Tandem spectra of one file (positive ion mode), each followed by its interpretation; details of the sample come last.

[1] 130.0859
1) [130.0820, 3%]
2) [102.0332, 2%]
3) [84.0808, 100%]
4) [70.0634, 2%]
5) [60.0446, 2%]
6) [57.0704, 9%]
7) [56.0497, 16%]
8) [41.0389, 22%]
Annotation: Likely formula C6H11NO2 ([M+H]+, ion C6H12NO2+). Retention time: 23.2 min.
Peak assignments: 41.0389 C3H5+ (loss of C3H7NO2); 56.0497 C3H6N+ (loss of C3H6O2); 57.0704 C4H9+ (loss of C2H3NO2); 84.0808 C5H10N+ (loss of CH2O2)
Candidates for C6H11NO2 [M+H]+, with the chance of each: 22% Pipecolic acid, O=C(O)C1CCCCN1; 4% 2-iminohexanoic acid, CCCCC(=N)C(=O)O; 4% 2-imino-3-methylpentanoic acid, CCC(C)C(=N)C(=O)O; 70% not listed

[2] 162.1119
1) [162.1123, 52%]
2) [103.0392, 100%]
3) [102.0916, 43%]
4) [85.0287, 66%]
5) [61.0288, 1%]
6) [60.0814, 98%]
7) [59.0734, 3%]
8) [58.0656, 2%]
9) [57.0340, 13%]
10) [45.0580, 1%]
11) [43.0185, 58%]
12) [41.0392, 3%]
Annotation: The ion is C7H16NO3+. Retention time: 23.2 min.
Peak assignments: 43.0185 C2H3O+; 57.0340 C3H5O+; 60.0814 C3H10N+; 85.0287 C4H5O2+ (loss of C3H11NO); 102.0916 C5H12NO+ (loss of C2H4O2); 103.0392 C4H7O3+ (loss of C3H9N); 162.1123 C7H16NO3+ precursor

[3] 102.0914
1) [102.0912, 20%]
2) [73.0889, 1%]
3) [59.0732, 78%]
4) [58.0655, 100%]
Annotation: The ion is C5H12NO+. May be an in-source fragment. Retention time: 23.2 min.
Peak assignments: 58.0655 C3H8N+ (loss of C2H4O); 102.0912 C5H12NO+ precursor

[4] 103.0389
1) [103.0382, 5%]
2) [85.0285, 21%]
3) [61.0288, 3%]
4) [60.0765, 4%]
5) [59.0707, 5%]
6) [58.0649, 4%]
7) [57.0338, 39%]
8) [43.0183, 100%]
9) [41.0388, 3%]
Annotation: The ion is C4H7O3+. May be an in-source fragment. Retention time: 23.2 min.
Peak assignments: 43.0183 C2H3O+ (loss of C2H4O2); 57.0338 C3H5O+ (loss of CH2O2); 85.0285 C4H5O2+ (loss of H2O); 103.0382 C4H7O3+ precursor

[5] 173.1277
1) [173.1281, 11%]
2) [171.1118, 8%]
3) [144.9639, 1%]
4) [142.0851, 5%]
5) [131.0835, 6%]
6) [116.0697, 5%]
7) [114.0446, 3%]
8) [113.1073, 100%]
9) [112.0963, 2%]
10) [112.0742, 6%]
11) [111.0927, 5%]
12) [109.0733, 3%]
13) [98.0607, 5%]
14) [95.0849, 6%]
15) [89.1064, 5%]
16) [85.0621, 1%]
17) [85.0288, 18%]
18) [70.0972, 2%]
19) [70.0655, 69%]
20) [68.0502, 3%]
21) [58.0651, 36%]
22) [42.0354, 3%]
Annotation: Likely formula C8H16N2O2 ([M+H]+, ion C8H17N2O2+). Retention time: 23.7 min.
Peak assignments: 58.0651 C3H8N+; 70.0655 C4H8N+; 85.0288 C4H5O2+ (loss of C4H12N2); 89.1064 C4H13N2+ (loss of C4H4O2); 95.0849 C7H11+ (loss of CH6N2O2); 98.0607 C5H8NO+ (loss of C3H9NO); 113.1073 C6H13N2+ (loss of C2H4O2); 116.0697 C5H10NO2+ (loss of C3H7N); 142.0851 C7H12NO2+ (loss of CH5N); 173.1281 C8H17N2O2+ precursor
Candidates for C8H16N2O2 [M+H]+, with the chance of each: 41% 2-(1,4-dimethylpiperazin-2-yl)acetic acid, CN1CCN(C)C(CC(=O)O)C1; 59% not listed

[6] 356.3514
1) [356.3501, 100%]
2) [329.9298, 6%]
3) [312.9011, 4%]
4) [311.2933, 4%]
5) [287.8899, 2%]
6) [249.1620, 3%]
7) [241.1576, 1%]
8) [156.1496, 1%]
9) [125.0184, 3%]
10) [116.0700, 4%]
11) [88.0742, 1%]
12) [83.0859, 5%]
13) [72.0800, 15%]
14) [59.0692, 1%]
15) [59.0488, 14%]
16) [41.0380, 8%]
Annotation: The ion is C22H46NO2+. Retention time: 23.7 min.
Peak assignments: 41.0380 C3H5+; 59.0488 C3H7O+; 72.0800 C4H10N+; 83.0859 C6H11+; 116.0700 C5H10NO2+; 311.2933 C20H39O2+ (loss of C2H7N); 356.3501 C22H46NO2+ precursor
Candidates, with the chance of each: 30% 2-(dimethylamino)ethyl octadecanoate, CCCCCCCCCCCCCCCCCC(=O)OCCN(C)C as [M+H]+; 9% 2-methoxy-4,4-dimethyl-2-pentadecylmorpholin-4-ium, CCCCCCCCCCCCCCCC1(OC)C[N+](C)(C)CCO1 as [M]+; 9% 2-hexadecyl-4,4-dimethylmorpholin-4-ium-2-ol, CCCCCCCCCCCCCCCCC1(O)C[N+](C)(C)CCO1 as [M]+; 5% 2-(diethylamino)ethyl hexadecanoate, CCCCCCCCCCCCCCCC(=O)OCCN(CC)CC as [M+H]+; 4% 4-aminobutyl octadecanoate, CCCCCCCCCCCCCCCCCC(=O)OCCCCN as [M+H]+; 43% not listed

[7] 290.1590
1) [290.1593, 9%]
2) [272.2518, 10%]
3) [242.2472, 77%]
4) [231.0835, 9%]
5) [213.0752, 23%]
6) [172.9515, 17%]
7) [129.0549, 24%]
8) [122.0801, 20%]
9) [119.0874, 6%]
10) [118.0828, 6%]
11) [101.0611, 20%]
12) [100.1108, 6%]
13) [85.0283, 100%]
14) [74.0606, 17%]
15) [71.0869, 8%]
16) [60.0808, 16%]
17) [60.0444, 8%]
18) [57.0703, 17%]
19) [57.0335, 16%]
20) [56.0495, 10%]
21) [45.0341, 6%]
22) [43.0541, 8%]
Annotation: [M+H]+ of CAR 6:1;O2, C13H23NO6 (rule-based lipid annotation). Retention time: 23.9 min.
Peak assignments: 43.0541 C3H7+; 45.0341 C2H5O+; 56.0495 C3H6N+; 57.0335 C3H5O+; 57.0703 C4H9+; 60.0444 C2H6NO+; 60.0808 C3H10N+; 74.0606 C3H8NO+; 85.0283 C4H5O2+; 122.0801 C4H12NO3+; 129.0549 C6H9O3+; 213.0752 C10H13O5+ (loss of C3H11NO); 290.1593 C13H24NO6+ precursor

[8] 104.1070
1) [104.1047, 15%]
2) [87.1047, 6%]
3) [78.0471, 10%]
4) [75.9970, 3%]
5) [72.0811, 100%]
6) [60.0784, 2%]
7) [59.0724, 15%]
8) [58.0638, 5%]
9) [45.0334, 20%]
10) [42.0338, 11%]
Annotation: The ion is C5H14NO+. Retention time: 24.0 min.
Peak assignments: 42.0338 C2H4N+ (loss of C3H10O); 45.0334 C2H5O+ (loss of C3H9N); 72.0811 C4H10N+ (loss of CH4O)

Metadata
Species: Homo sapiens
MS platform: 6545 Q-TOF LC/MS
Study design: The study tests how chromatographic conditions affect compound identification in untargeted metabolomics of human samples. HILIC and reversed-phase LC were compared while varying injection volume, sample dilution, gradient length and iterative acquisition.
Dose: 2 uL injection
Dataset: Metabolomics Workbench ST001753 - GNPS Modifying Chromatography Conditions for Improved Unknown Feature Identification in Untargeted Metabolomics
